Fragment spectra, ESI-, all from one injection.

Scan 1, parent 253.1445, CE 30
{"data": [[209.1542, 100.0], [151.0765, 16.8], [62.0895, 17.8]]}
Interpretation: The ion is C14H21O4-. Eluted at 9.8 min.
Fragment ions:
151.0765 = C9H11O2-
209.1542 = C13H21O2- (CO2 lost)
Structure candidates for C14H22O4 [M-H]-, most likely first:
0.14 C=C1C(=O)OC(CCCCCCCC)C1C(=O)O
0.86 something else

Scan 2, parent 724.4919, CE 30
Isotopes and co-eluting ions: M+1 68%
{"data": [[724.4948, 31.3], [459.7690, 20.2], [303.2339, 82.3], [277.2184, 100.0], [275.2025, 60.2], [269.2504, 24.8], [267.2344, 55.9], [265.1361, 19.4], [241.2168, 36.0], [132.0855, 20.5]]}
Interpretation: Ion C40H71NO8P-, likely [M-H]- of C40H72NO8P; structure open. Class: Glycerophospholipids. Eluted at 9.8 min.
Fragment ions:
241.2168 = C15H29O2-
275.2025 = C18H27O2-
277.2184 = C18H29O2-
303.2339 = C20H31O2-
724.4948 = C40H71NO8P- precursor

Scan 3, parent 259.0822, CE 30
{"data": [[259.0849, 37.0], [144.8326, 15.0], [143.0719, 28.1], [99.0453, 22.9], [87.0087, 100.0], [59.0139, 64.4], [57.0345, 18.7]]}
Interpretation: The ion is C11H15O7-. Eluted at 9.8 min.
Fragment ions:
57.0345 = C3H5O-
59.0139 = C2H3O2-
87.0087 = C3H3O3-
99.0453 = C5H7O2-
143.0719 = C7H11O3-
259.0849 = C11H15O7- precursor

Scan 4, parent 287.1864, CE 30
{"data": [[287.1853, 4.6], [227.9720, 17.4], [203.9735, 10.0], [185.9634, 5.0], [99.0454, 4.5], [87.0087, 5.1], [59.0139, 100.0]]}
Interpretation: The ion is C15H27O5-. Another ion of the same compound would help confirm this. Eluted at 9.8 min.
Fragment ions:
59.0139 = C2H3O2-
87.0087 = C3H3O3-
99.0454 = C5H7O2-
287.1853 = C15H27O5- precursor

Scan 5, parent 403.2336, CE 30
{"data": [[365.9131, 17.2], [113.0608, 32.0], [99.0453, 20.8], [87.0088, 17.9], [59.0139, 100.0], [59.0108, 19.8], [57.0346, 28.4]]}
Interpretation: The ion is C20H35O8-. Eluted at 9.8 min.
Fragment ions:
57.0346 = C3H5O-
59.0139 = C2H3O2-
87.0088 = C3H3O3-
99.0453 = C5H7O2-
113.0608 = C6H9O2-

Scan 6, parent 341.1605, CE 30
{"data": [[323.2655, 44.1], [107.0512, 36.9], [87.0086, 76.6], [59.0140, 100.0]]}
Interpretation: The ion is C17H25O7-. Eluted at 9.8 min.
Fragment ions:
59.0140 = C2H3O2-
87.0086 = C3H3O3-
107.0512 = C7H7O-

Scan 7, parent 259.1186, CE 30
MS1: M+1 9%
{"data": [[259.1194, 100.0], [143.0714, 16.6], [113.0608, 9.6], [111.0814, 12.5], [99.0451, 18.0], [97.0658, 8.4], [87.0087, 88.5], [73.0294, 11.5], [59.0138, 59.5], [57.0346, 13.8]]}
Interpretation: The ion is C12H19O6-. Eluted at 9.8 min.
Fragment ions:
57.0346 = C3H5O-
59.0138 = C2H3O2-
73.0294 = C3H5O2-
87.0087 = C3H3O3-
97.0658 = C6H9O-
99.0451 = C5H7O2-
111.0814 = C7H11O-
113.0608 = C6H9O2-
143.0714 = C7H11O3-
259.1194 = C12H19O6- precursor

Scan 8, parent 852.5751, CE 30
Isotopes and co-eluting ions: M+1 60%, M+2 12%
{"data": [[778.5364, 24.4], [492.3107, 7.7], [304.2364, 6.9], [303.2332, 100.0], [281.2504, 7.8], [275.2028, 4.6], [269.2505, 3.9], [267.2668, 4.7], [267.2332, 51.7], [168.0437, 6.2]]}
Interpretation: Level 3: PC 17:1_20:4 | C45H80NO8P | [M+CH3COO]-. Chain lengths come from the fragments; sn-positions and double-bond positions are open. Eluted at 9.8 min.
Fragment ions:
168.0437 = C4H11NO4P-
267.2332 = C17H31O2-
303.2332 = C20H31O2-
492.3107 = C24H47NO7P-

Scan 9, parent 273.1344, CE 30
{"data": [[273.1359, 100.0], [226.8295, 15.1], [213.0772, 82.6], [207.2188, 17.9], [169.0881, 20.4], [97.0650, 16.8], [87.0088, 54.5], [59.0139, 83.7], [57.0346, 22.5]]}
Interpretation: The ion is C13H21O6-. Eluted at 9.8 min.
Fragment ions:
57.0346 = C3H5O-
59.0139 = C2H3O2-
87.0088 = C3H3O3-
97.0650 = C6H9O-
213.0772 = C10H13O5- (C3H8O lost)
273.1359 = C13H21O6- precursor

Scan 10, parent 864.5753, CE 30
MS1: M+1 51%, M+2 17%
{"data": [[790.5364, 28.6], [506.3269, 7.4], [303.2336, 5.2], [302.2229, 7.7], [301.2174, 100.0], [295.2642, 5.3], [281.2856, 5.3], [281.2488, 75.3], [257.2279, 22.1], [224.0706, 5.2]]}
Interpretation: Lipid: PC 18:1_20:5 (C46H80NO8P, [M+CH3COO]-). Eluted at 9.8 min.
Fragment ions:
257.2279 = C19H29-
281.2488 = C18H33O2-
281.2856 = C19H37O-
295.2642 = C19H35O2-
301.2174 = C20H29O2-
303.2336 = C20H31O2-
506.3269 = C25H49NO7P-

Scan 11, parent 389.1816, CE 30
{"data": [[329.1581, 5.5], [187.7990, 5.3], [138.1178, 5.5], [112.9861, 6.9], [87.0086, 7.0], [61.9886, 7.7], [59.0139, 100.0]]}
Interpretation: The ion is C18H29O9-. Eluted at 9.8 min.
Fragment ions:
59.0139 = C2H3O2-
87.0086 = C3H3O3-

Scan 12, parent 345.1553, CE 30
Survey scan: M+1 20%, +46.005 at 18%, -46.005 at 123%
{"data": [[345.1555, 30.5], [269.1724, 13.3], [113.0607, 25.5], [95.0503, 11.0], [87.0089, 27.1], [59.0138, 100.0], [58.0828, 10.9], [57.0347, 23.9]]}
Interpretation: The ion is C16H25O8-. Eluted at 9.8 min.
Fragment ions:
57.0347 = C3H5O-
59.0138 = C2H3O2-
87.0089 = C3H3O3-
95.0503 = C6H7O-
113.0607 = C6H9O2-
345.1555 = C16H25O8- precursor

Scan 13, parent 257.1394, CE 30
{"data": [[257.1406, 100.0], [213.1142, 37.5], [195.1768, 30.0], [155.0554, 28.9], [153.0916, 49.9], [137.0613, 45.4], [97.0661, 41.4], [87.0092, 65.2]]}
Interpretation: The ion is C13H21O5-. Eluted at 9.8 min.
Fragment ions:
87.0092 = C3H3O3-
97.0661 = C6H9O-
137.0613 = C8H9O2-
153.0916 = C9H13O2-
213.1142 = C11H17O4- (C2H4O lost)
257.1406 = C13H21O5- precursor

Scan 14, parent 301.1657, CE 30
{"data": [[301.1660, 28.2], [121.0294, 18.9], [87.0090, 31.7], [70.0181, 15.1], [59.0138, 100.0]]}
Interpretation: The ion is C15H25O6-. Eluted at 9.8 min.
Fragment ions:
59.0138 = C2H3O2-
87.0090 = C3H3O3-
121.0294 = C7H5O2-
301.1660 = C15H25O6- precursor

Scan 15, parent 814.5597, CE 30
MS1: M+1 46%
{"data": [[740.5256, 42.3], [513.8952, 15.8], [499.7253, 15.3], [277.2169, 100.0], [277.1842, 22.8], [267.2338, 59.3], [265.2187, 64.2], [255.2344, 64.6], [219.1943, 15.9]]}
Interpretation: Level 3: PC 34:3 | C42H78NO8P | [M+CH3COO]-. Eluted at 9.8 min.
Fragment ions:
267.2338 = C17H31O2-
277.1842 = C20H23N-•
277.2169 = C18H29O2-
740.5256 = C41H75NO8P- (C3H6O2 lost)

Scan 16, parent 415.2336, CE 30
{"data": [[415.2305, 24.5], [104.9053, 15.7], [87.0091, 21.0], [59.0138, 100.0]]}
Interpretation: The ion is C21H35O8-. Eluted at 9.9 min.
Fragment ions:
59.0138 = C2H3O2-
87.0091 = C3H3O3-
415.2305 = C21H35O8- precursor

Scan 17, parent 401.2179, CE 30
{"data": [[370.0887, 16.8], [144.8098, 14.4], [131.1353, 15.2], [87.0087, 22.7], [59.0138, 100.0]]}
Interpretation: The ion is C20H33O8-. Eluted at 9.9 min.
Fragment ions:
59.0138 = C2H3O2-
87.0087 = C3H3O3-

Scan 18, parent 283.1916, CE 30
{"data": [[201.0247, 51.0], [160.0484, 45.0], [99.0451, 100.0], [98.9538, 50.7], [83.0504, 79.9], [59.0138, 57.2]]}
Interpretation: The ion is C16H27O4-. Eluted at 9.9 min.
Fragment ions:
59.0138 = C2H3O2-
83.0504 = C5H7O-
99.0451 = C5H7O2-

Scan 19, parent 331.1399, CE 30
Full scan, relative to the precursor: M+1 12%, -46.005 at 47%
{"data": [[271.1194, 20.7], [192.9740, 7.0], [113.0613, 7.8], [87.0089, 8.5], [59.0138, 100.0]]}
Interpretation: The ion is C15H23O8-. Eluted at 9.9 min.
Fragment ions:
59.0138 = C2H3O2-
87.0089 = C3H3O3-
113.0613 = C6H9O2-
271.1194 = C13H19O6- (C2H4O2 lost)

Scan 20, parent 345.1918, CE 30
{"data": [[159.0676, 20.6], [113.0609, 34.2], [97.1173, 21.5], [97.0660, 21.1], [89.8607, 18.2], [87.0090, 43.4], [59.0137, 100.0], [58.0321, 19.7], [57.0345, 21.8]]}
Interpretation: The ion is C17H29O7-. Eluted at 9.9 min.
Fragment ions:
57.0345 = C3H5O-
59.0137 = C2H3O2-
87.0090 = C3H3O3-
97.0660 = C6H9O-
113.0609 = C6H9O2-

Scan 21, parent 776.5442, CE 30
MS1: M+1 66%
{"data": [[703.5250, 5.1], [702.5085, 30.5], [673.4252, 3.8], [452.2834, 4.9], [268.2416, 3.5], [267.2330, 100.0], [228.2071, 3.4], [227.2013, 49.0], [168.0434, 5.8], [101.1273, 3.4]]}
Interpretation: [M+CH3COO]- of PC 14:0_17:1, C39H76NO8P (rule-based lipid annotation). Double-bond positions are not determined. Eluted at 9.9 min.
Fragment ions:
168.0434 = C4H11NO4P-
227.2013 = C14H27O2-
267.2330 = C17H31O2-
702.5085 = C38H73NO8P- (C3H6O2 lost)

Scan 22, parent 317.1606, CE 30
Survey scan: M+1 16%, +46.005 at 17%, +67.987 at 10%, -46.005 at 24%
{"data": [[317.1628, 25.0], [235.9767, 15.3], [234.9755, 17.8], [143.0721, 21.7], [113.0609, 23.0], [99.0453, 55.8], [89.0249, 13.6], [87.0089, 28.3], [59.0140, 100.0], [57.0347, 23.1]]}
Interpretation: The ion is C15H25O7-. Eluted at 9.9 min.
Fragment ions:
57.0347 = C3H5O-
59.0140 = C2H3O2-
87.0089 = C3H3O3-
89.0249 = C3H5O3-
99.0453 = C5H7O2-
113.0609 = C6H9O2-
143.0721 = C7H11O3-
317.1628 = C15H25O7- precursor

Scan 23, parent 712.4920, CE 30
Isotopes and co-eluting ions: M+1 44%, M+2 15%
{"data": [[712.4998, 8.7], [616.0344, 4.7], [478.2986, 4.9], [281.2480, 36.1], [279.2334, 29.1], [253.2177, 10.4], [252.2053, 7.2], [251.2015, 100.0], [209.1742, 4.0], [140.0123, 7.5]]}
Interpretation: Fragments are those of a phosphatidylethanolamine. Mass fits PE 16:2_18:1, C39H72NO8P, as [M-H]-. Eluted at 9.9 min.
Fragment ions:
140.0123 = C2H7NO4P-
251.2015 = C16H27O2-
253.2177 = C16H29O2-
279.2334 = C18H31O2-
281.2480 = C18H33O2-
712.4998 = C39H71NO8P- precursor

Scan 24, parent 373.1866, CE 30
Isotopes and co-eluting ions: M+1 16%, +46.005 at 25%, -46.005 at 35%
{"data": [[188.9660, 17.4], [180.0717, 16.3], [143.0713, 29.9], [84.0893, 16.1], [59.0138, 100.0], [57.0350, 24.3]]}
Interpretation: The ion is C18H29O8-. Eluted at 9.9 min.
Fragment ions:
57.0350 = C3H5O-
59.0138 = C2H3O2-
143.0713 = C7H11O3-

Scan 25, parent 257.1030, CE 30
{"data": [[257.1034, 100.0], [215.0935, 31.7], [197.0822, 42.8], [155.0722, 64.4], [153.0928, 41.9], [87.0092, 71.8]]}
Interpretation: The ion is C12H17O6-. Eluted at 9.9 min.
Fragment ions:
87.0092 = C3H3O3-
153.0928 = C9H13O2-
155.0722 = C8H11O3-
197.0822 = C10H13O4- (C2H4O2 lost)
215.0935 = C10H15O5- (C2H2O lost)
257.1034 = C12H17O6- precursor

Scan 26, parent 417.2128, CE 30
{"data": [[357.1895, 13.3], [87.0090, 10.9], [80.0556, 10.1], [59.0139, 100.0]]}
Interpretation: The ion is C20H33O9-. Eluted at 9.9 min.
Fragment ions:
59.0139 = C2H3O2-
87.0090 = C3H3O3-

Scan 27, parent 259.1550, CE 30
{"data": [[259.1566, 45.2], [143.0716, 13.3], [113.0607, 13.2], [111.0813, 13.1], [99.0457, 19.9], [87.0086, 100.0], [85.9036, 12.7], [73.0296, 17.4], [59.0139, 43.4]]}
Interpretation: The ion is C13H23O5-. Eluted at 9.9 min.
Fragment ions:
59.0139 = C2H3O2-
73.0296 = C3H5O2-
87.0086 = C3H3O3-
99.0457 = C5H7O2-
111.0813 = C7H11O-
113.0607 = C6H9O2-
143.0716 = C7H11O3-
259.1566 = C13H23O5- precursor

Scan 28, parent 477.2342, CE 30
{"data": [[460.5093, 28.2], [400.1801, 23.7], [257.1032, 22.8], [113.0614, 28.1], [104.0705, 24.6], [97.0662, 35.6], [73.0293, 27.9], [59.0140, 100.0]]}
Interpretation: The ion is C22H37O11-. Eluted at 9.9 min.
Fragment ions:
59.0140 = C2H3O2-
73.0293 = C3H5O2-
97.0662 = C6H9O-
113.0614 = C6H9O2-
257.1032 = C12H17O6-

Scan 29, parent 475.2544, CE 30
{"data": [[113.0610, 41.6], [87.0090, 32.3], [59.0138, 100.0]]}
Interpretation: The ion is C23H39O10-. Eluted at 9.9 min.
Fragment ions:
59.0138 = C2H3O2-
87.0090 = C3H3O3-
113.0610 = C6H9O2-

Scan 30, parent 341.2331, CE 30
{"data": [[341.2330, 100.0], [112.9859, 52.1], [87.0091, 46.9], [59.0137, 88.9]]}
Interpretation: The ion is C19H33O5-. Eluted at 9.9 min.
Fragment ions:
59.0137 = C2H3O2-
87.0091 = C3H3O3-
341.2330 = C19H33O5- precursor

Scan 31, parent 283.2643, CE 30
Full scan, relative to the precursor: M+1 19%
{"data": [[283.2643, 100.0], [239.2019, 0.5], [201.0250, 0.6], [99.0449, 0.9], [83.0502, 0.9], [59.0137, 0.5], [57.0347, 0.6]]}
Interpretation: The ion is C18H35O2-. Class: Fatty Acyls. Possibly formed in the source. Eluted at 9.9 min.
Fragment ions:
57.0347 = C3H5O-
59.0137 = C2H3O2-
83.0502 = C5H7O-
99.0449 = C5H7O2-
239.2019 = C15H27O2- (C3H8 lost)
283.2643 = C18H35O2- precursor

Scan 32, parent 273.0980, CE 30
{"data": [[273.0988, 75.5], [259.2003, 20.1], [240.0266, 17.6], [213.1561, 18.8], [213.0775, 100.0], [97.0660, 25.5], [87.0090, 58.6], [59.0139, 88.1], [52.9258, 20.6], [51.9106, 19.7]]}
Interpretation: The ion is C12H17O7-. Eluted at 9.9 min.
Fragment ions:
59.0139 = C2H3O2-
87.0090 = C3H3O3-
97.0660 = C6H9O-
213.0775 = C10H13O5- (C2H4O2 lost)
273.0988 = C12H17O7- precursor

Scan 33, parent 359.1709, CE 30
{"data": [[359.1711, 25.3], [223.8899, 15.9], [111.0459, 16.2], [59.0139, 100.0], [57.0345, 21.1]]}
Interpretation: The ion is C17H27O8-. Eluted at 9.9 min.
Fragment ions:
57.0345 = C3H5O-
59.0139 = C2H3O2-
111.0459 = C6H7O2-
359.1711 = C17H27O8- precursor

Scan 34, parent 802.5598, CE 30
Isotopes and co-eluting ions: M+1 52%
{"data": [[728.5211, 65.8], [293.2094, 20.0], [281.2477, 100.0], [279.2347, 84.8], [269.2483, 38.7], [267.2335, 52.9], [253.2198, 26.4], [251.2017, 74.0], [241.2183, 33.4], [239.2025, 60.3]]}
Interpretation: Fragments are those of a phosphatidylcholine. Mass fits PC 33:2, C41H78NO8P, as [M+CH3COO]-. Eluted at 9.9 min.
Fragment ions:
239.2025 = C15H27O2-
241.2183 = C15H29O2-
251.2017 = C16H27O2-
267.2335 = C17H31O2-
269.2483 = C17H33O2-
281.2477 = C18H33O2-

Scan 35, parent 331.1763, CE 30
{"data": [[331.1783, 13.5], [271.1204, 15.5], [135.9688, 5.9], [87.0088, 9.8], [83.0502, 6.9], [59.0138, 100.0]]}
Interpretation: The ion is C16H27O7-. Eluted at 9.9 min.
Fragment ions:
59.0138 = C2H3O2-
83.0502 = C5H7O-
87.0088 = C3H3O3-
331.1783 = C16H27O7- precursor

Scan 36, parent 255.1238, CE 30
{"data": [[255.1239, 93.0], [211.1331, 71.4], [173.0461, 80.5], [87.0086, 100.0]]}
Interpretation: The ion is C13H19O5-. Eluted at 9.9 min.
Fragment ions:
87.0086 = C3H3O3-
173.0461 = C7H9O5- (C6H10 lost)
211.1331 = C12H19O3- (CO2 lost)
255.1239 = C13H19O5- precursor

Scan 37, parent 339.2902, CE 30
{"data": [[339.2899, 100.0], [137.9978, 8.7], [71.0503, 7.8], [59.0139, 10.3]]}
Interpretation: The ion is C21H39O3-. Eluted at 9.9 min.
Fragment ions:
59.0139 = C2H3O2-
71.0503 = C4H7O-
339.2899 = C21H39O3- precursor

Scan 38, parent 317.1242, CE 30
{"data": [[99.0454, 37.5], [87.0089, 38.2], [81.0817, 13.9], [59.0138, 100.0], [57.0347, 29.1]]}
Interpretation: The ion is C14H21O8-. Eluted at 9.9 min.
Fragment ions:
57.0347 = C3H5O-
59.0138 = C2H3O2-
87.0089 = C3H3O3-
99.0454 = C5H7O2-

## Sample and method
Organism or sample type: Caenorhabditis elegans
MS platform: Thermo Orbitrap ID-X Tribrid
Preparation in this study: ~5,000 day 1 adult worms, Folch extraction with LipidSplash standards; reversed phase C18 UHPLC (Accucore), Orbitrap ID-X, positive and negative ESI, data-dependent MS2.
Time: day 1 adult
Genotype: osm-8(dr170) mutant
Material: whole worms (day 1 adults)
Medium: NGM plates with OP50, 51 mM NaCl
Method: negative mode lipidomics, C18
Dataset: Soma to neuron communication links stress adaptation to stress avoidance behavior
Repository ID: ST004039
